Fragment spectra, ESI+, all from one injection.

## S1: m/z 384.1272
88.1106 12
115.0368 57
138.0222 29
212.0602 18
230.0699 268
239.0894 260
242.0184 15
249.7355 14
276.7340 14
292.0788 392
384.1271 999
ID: No annotation. Observed at 1.0 min.

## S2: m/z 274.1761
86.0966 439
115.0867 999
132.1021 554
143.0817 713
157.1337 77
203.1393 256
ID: Ion C12H24N3O4+, likely [M+H]+ of C12H23N3O4; structure open. (p = 1.00). Observed at 1.0 min.
Possible structures for C12H23N3O4 [M+H]+ (probability): Ala-Ala-Leu, CC(C)CC(NC(=O)C(C)NC(=O)C(C)N)C(=O)O, p=0.19; Ala-Ala-Ile, CCC(C)C(NC(=O)C(C)NC(=O)C(C)N)C(=O)O, p=0.14; none of these, p=0.67

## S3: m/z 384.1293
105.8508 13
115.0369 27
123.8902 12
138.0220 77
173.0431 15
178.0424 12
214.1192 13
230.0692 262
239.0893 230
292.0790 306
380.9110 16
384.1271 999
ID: Not annotated. Observed at 1.1 min.

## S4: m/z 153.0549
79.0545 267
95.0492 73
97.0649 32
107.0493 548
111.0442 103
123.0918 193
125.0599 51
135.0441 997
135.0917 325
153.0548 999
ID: The ion is C8H9O3+. (p = 1.00). Observed at 1.1 min.

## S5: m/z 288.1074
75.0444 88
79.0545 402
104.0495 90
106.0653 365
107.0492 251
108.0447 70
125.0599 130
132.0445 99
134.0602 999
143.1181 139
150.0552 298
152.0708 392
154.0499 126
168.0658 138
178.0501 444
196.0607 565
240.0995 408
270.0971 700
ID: Ion C12H18NO7+, likely [M+H]+ of C12H17NO7; structure open. (p = 0.85). Observed at 1.1 min.

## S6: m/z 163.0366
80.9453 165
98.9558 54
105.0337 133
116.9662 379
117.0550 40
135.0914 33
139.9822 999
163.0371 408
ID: Unassigned. Observed at 1.1 min.

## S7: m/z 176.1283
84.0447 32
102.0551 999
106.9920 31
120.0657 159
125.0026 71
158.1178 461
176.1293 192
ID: Ion C8H18NO3+, likely [M+H]+ of C8H17NO3; structure open. (p = 0.97). Observed at 1.1 min.
Possible structures for C8H17NO3 [M+H]+ (probability): 2-(butan-2-ylamino)-3-hydroxybutanoic acid, CCC(C)NC(C(=O)O)C(C)O, p=0.15; butyl 2-amino-3-hydroxybutanoate, CCCCOC(=O)C(N)C(C)O, p=0.04; none of these, p=0.81

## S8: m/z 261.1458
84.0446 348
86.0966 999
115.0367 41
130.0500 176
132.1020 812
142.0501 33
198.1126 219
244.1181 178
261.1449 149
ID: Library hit: gamma-Glutamylleucine; C11H20N2O5; [M+H]+; CC(C)CC(NC(=O)CCC(N)C(=O)O)C(=O)O. Isomers are not excluded. Belongs to Organic acids and derivatives > Carboxylic acids and derivatives. Observed at 1.2 min.

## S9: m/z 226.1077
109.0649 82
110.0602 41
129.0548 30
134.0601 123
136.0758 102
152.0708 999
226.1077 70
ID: The ion is C11H16NO4+. (p = 0.99). Observed at 1.2 min.

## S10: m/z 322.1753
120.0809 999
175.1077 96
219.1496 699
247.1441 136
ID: Ion C16H24N3O4+, likely [M+H]+ of C16H23N3O4; structure open. Class: Polypeptides. (p = 0.96). Observed at 1.2 min.
Possible structures for C16H23N3O4 [M+H]+ (probability): Phe-Val-Gly, CC(C)C(NC(=O)C(N)Cc1ccccc1)C(=O)NCC(=O)O, p=0.49; none of these, p=0.51

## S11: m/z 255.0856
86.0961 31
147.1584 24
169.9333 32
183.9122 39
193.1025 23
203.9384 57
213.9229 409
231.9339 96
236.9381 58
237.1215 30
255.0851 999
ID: No annotation. Observed at 1.3 min.

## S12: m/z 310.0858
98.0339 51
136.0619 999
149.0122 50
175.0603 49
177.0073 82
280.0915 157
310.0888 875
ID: Not annotated. Observed at 1.3 min.

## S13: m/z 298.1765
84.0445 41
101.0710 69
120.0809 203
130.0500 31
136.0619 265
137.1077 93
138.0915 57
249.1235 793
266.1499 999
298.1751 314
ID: Best ion formula, uncertain: C14H24N3O4+. Another ion of the same compound would help confirm this. (p = 0.58). Observed at 1.3 min.

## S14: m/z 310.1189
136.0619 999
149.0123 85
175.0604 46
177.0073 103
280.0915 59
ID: No annotation. Observed at 1.3 min.

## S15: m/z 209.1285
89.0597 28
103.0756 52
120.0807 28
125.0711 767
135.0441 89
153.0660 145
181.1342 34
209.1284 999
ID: The ion is C11H17N2O2+. (p = 0.97). Observed at 1.3 min.

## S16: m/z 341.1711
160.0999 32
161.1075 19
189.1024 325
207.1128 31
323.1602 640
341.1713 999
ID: Best ion formula, uncertain: C16H25N2O6+. (p = 0.69). Observed at 1.3 min.

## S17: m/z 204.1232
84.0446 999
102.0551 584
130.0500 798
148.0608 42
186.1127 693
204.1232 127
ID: The ion is C9H18NO4+. Class: Carboxylic acids and derivatives. (p = 1.00). Observed at 1.4 min.

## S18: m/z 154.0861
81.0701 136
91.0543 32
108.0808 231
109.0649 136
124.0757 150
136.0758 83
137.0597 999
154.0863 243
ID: The ion is C8H12NO2+. (p = 0.98). Observed at 1.4 min.

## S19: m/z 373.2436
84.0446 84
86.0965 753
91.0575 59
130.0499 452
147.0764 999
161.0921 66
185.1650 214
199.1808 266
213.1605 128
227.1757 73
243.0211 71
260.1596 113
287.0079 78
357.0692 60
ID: Ion C17H33N4O5+, likely [M+H]+ of C17H32N4O5; structure open. (p = 0.96). Observed at 1.4 min.

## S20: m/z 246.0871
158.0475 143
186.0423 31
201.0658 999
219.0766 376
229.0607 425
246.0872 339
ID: Level 2: Dipyrimicin B | C12H11N3O3 | [M+H]+ | COc1cc(C(N)=O)nc(-c2ccccn2)c1O. Belongs to Organoheterocyclic compounds / Pyridines and derivatives. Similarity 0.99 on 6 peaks. Observed at 1.5 min.

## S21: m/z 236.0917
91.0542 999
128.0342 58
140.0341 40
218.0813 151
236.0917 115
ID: Ion C12H14NO4+, likely [M+H]+ of C12H13NO4; structure open. (p = 0.89). Observed at 1.5 min.

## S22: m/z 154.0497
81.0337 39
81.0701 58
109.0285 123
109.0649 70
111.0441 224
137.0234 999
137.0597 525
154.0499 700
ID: The ion is C7H8NO3+. (p = 1.00). Observed at 1.5 min.

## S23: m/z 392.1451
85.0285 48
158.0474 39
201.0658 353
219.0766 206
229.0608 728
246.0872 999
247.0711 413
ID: Ion C18H22N3O7+, likely [M+H]+ of C18H21N3O7; structure open. Class: Pyridines and derivatives. (p = 0.91). Observed at 1.5 min.

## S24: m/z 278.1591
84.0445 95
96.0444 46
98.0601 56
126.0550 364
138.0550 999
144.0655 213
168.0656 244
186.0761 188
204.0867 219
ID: Ion C12H24NO6+, likely [M+H]+ of C12H23NO6; structure open. Class: Organooxygen compounds. (p = 0.99). Observed at 1.5 min.
Possible structures for C12H23NO6 [M+H]+ (probability): CCCCOC1OC(CO)C(O)C(O)C1NC(C)=O, p=0.07; CCC(C)OC1OC(CO)C(O)C(O)C1NC(C)=O, p=0.06; none of these, p=0.87

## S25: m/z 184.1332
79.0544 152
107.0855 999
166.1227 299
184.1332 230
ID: Ion C10H18NO2+, likely [M+H]+ of C10H17NO2; structure open. (p = 0.82). Observed at 1.6 min.

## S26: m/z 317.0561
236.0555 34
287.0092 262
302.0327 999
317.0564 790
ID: No confident match or formula. Observed at 1.6 min.

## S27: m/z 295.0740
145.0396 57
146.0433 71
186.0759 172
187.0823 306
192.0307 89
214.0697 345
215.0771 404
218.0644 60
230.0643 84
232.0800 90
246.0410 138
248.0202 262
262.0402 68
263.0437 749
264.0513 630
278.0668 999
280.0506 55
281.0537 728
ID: No confident match or formula. Observed at 1.6 min.

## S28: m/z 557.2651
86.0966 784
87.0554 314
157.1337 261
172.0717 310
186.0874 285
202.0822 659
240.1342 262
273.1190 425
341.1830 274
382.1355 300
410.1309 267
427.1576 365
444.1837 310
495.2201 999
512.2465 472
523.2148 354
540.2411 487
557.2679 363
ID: Ion C22H37N8O9+, likely [M+H]+ of C22H36N8O9; structure open. Class: Carboxylic acids and derivatives. (p = 1.00). Observed at 1.6 min.

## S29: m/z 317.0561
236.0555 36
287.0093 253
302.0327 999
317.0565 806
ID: Unknown. Observed at 1.7 min.

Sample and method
Sample origin: Amycolatopsis
MS platform: Q-Exactive
Study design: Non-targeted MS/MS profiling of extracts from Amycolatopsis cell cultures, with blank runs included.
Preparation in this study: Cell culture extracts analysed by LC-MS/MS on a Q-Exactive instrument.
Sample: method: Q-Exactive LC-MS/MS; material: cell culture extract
Title: Amycolatopsis Extracts
Keywords: Amycolatopsis, LC-MS/MS, extracts
Repository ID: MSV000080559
